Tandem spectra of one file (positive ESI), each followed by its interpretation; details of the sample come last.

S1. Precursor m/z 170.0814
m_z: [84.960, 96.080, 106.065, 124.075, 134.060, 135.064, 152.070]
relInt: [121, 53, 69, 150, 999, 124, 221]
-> Level 2: pyridoxine | C8H11NO3 | [M+H]+ | OCc1cnc(C)c(O)c1CO. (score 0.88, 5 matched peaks). Retention time: 29 s.
Peak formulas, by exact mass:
- 152.070 = C8H10NO2+
- 134.060 = C8H8NO+
- 124.075 = C7H10NO+
- 106.065 = C7H8N+
- 96.080 = C6H10N+

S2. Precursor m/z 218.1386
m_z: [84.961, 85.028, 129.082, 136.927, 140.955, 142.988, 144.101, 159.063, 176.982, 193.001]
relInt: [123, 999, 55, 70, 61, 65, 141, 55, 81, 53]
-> The ion is C10H20NO4+. Retention time: 45 s.
Peak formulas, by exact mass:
- 85.028 = C4H5O2+

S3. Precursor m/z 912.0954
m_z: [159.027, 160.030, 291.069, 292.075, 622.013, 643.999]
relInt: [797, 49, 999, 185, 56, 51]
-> Not annotated. Retention time: 57 s.

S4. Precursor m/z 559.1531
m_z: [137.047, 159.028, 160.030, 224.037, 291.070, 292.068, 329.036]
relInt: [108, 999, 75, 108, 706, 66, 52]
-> The ion is C20H24N8NaO10+. Retention time: 64 s.
Peak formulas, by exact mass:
- 159.028 = C5H4N4NaO+
- 137.047 = C7H7NO2+•

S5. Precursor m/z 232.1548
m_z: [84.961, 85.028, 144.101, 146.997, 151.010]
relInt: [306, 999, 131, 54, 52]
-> The ion is C11H22NO4+. Retention time: 117 s.
Peak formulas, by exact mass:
- 85.028 = C4H5O2+

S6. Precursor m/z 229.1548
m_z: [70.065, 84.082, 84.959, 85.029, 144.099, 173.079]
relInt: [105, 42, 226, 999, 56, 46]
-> The ion is C11H21N2O3+. Retention time: 139 s.
Peak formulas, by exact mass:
- 85.029 = C4H5O2+
- 70.065 = C4H8N+

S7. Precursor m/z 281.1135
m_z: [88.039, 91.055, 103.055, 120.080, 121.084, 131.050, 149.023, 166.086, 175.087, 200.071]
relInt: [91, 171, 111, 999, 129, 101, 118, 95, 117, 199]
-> Tentative: Asp-Phe (C13H16N2O5, [M+H]+), NC(CC(=O)O)C(=O)NC(Cc1ccccc1)C(=O)O, or a close isomer. Retention time: 178 s.
Peak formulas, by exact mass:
- 200.071 = C12H10NO2+
- 175.087 = C10H11N2O+
- 166.086 = C9H12NO2+
- 131.050 = C9H7O+
- 120.080 = C8H10N+
- 103.055 = C8H7+
- 91.055 = C7H7+
- 88.039 = C3H6NO2+

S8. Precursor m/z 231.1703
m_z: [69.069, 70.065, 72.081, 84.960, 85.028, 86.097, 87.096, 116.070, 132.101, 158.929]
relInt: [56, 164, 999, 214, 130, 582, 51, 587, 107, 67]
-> Ion C11H23N2O3+, likely [M+H]+ of C11H22N2O3; structure open. Retention time: 187 s.
Peak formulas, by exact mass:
- 132.101 = C6H14NO2+
- 86.097 = C5H12N+
- 85.028 = C4H5O2+
- 72.081 = C4H10N+
- 70.065 = C4H8N+
- 69.069 = C5H9+

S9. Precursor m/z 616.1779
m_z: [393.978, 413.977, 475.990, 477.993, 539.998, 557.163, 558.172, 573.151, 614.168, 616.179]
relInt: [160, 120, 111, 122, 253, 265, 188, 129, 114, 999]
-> Unknown. Retention time: 377 s.

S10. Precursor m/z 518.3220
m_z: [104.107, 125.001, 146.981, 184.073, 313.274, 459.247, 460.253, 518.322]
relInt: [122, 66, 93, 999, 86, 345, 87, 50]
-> The ion is C24H50NNaO7P+. Retention time: 414 s.
Peak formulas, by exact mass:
- 518.322 = C24H50NNaO7P+ (precursor)
- 459.247 = C21H41NaO7P+
- 313.274 = C19H37O3+
- 125.001 = C2H6O4P+
- 104.107 = C5H14NO+

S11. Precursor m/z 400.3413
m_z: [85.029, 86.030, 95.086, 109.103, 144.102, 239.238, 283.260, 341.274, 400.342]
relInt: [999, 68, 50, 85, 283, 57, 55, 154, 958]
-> The ion is C23H46NO4+. Retention time: 426 s.
Peak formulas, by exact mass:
- 400.342 = C23H46NO4+ (precursor)
- 239.238 = C16H31O+
- 144.102 = C7H14NO2+
- 95.086 = C7H11+
- 85.029 = C4H5O2+

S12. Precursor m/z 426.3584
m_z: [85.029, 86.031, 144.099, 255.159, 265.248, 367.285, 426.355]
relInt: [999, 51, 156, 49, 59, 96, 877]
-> The ion is C25H48NO4+. Retention time: 434 s.
Peak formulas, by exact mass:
- 426.355 = C25H48NO4+ (precursor)
- 367.285 = C22H39O4+
- 255.159 = C14H23O4+
- 85.029 = C4H5O2+

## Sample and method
Source given for the study: Acinonyx jubatus
Instrument: maXis
Method: C18 positive ESI maXis
Material: Nebraska Premium Canine meat diet
Data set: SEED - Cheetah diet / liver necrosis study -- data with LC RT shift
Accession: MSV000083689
